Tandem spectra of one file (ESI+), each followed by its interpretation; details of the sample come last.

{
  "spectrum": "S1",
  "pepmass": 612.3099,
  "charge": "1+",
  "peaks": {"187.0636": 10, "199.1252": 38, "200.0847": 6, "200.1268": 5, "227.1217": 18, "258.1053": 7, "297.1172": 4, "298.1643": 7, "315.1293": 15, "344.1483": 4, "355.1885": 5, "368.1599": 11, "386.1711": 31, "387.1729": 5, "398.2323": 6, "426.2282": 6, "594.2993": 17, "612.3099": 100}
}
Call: Level 4: C31H40F2N7O4+. Observed at 1.0 min.

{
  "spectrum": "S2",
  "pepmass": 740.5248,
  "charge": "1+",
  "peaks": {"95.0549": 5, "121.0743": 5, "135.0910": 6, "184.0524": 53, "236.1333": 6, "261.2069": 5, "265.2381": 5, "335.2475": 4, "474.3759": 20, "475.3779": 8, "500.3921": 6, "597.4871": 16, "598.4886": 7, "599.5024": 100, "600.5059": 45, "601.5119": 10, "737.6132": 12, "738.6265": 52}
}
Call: Level 3: PE 36:4 | C41H74NO8P | [M+H]+. Observed at 6.4 min.

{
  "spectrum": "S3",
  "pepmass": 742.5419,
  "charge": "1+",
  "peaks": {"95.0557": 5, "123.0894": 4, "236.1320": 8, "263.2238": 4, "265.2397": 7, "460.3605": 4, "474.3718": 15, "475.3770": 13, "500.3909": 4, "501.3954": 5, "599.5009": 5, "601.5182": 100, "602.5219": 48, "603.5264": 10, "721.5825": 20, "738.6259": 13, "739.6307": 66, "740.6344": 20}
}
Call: Level 3: PE 36:3 | C41H76NO8P | [M+H]+. Sum composition; the individual chains are not resolved. Observed at 7.4 min.

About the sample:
Species: Amanita phalloides
Mass spectrometer: impact HD
Study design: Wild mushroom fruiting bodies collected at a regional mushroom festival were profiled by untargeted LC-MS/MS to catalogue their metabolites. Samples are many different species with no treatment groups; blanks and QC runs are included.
Sample: extract: methanol; setting: wild collected, mushroom festival, rural; material: mushroom fruiting body tissue
Dataset: Mount Pisgah Mushrooms 2019 Samples
MassIVE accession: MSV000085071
